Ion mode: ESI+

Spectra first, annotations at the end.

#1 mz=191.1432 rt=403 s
109.0653 (22, C7H9O+), 109.1016 (58, C8H13+), 121.1015 (8), 131.0857 (29, C10H11+), 133.1014 (8, C10H13+), 135.0807 (66, C9H11O+), 145.1016 (8, C11H13+), 173.0962 (33), 173.1327 (42, C13H17+), 191.1433 (100, precursor)
#2 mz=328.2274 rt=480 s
58.0660 (4, C3H8N+), 72.0815 (8, C4H10N+), 100.1126 (77, C6H14N+), 135.0808 (7, C9H11O+), 171.1384 (5, C10H19O2+), 188.1643 (5), 217.0492 (9), 228.1962 (14, C13H26NO2+), 328.2273 (100, precursor)
#3 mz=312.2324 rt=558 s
58.0658 (2), 72.0815 (3, C4H10N+), 100.1126 (71, C6H14N+), 104.0405 (2), 119.0861 (5, C9H11+), 223.1260 (3), 223.1379 (3), 312.2323 (100, precursor)
#4 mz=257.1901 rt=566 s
121.1014 (21), 157.1012 (24, C12H13+), 159.1166 (22), 173.1326 (58, C13H17+), 183.1169 (20, C14H15+), 199.1485 (38, C15H19+), 216.1358 (23), 216.1491 (33), 239.1788 (22), 257.1900 (100, precursor)
#5 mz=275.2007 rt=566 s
119.0858 (20, C9H11+), 121.1015 (27), 131.0856 (21, C10H11+), 133.1015 (30, C10H13+), 135.0805 (34, C9H11O+), 145.1012 (30, C11H13+), 157.1012 (34, C12H13+), 159.1170 (41, C12H15+), 173.1326 (100, C13H17+), 199.1482 (24)
#6 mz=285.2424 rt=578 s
57.0343 (28, C3H5O+), 57.0707 (100, C4H9+), 69.0706 (27, C5H9+), 71.0862 (74, C5H11+), 81.0705 (20, C6H9+), 83.0862 (16, C6H11+), 85.1018 (54, C6H13+), 95.0860 (48, C7H11+), 109.1015 (20, C8H13+), 285.2425 (52, precursor)
#7 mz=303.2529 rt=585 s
57.0707 (100, C4H9+), 67.0550 (21, C5H7+), 69.0706 (29, C5H9+), 71.0863 (93, C5H11+), 81.0705 (35, C6H9+), 83.0861 (16, C6H11+), 85.1018 (61, C6H13+), 95.0862 (73, C7H11+), 109.1016 (27, C8H13+), 285.2422 (16)
#8 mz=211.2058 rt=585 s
57.0706 (100, C4H9+), 67.0549 (27, C5H7+), 69.0706 (28, C5H9+), 71.0862 (73, C5H11+), 81.0705 (32, C6H9+), 85.1018 (30, C6H13+), 95.0497 (19), 95.0861 (53, C7H11+), 109.1016 (15, C8H13+), 141.0005 (35)
#9 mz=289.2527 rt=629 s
81.0706 (45, C6H9+), 95.0862 (64, C7H11+), 107.0860 (37, C8H11+), 109.1017 (45, C8H13+), 123.1172 (100), 133.1016 (34, C10H13+), 147.1172 (30, C11H15+), 149.1330 (19, C11H17+), 223.1896 (31), 289.2526 (75, precursor)
#10 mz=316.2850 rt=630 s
56.0503 (23, C3H6N+), 58.0659 (100, C3H8N+), 74.0608 (38, C3H8NO+), 102.0554 (71, C4H8NO2+), 124.1124 (7, C8H14N+), 136.0527 (7), 216.1236 (9), 222.9393 (18), 270.2796 (23), 316.2866 (8, precursor)
#11 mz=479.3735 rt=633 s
57.0707 (57, C4H9+), 67.0550 (65, C5H7+), 69.0707 (34, C5H9+), 71.0863 (59, C5H11+), 81.0706 (100, C6H9+), 83.0862 (32, C6H11+), 85.1019 (33, C6H13+), 93.0704 (46, C7H9+), 95.0861 (63, C7H11+), 107.0860 (31, C8H11+)
#12 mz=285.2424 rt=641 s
57.0343 (33, C3H5O+), 57.0707 (100, C4H9+), 67.0549 (17, C5H7+), 69.0706 (26, C5H9+), 71.0863 (86, C5H11+), 81.0705 (29, C6H9+), 85.1018 (52, C6H13+), 95.0861 (51, C7H11+), 109.1015 (27, C8H13+), 285.2423 (40, precursor)

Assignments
1 (191.1432): The ion is C13H19O+.
Ranked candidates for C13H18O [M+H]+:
4-(2,6,6-trimethylcyclohex-2-en-1-ylidene)but-3-en-2-one, CC(=O)C=C=C1C(C)=CCCC1(C)C: 0.23
4-(6,6-dimethyl-2-bicyclo[3.1.1]hept-2-enyl)but-3-en-2-one, CC(=O)C=CC1=CCC2CC1C2(C)C: 0.08
something else: 0.69
2 (328.2274): C21H30NO2+; most likely C21H29NO2 as [M+H]+. No structure assigned.
3 (312.2324): C21H30NO+; most likely C21H29NO as [M+H]+. No structure assigned. (p = 0.98)
4 (257.1901): The ion is C18H25O+. Likely class: Prenol lipids. (p = 1.00)
5 (275.2007): The ion is C18H27O2+.
6 (285.2424): The ion is C17H33O3+. Likely class: Glycerolipids. (p = 1.00)
7 (303.2529): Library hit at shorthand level: MG 14:0 | C17H34O4 | [M+H]+.
8 (211.2058): The ion is C14H27O+. (p = 1.00)
9 (289.2527): The ion is C20H33O+.
10 (316.2850): C18H38NO3+; most likely C18H37NO3 as [M+H]+. No structure assigned. Likely class: Carboxylic acids and derivatives. (p = 0.95)
11 (479.3735): The ion is C29H51O5+.
12 (285.2424): The ion is C17H33O3+. Likely class: Glycerolipids. (p = 1.00)
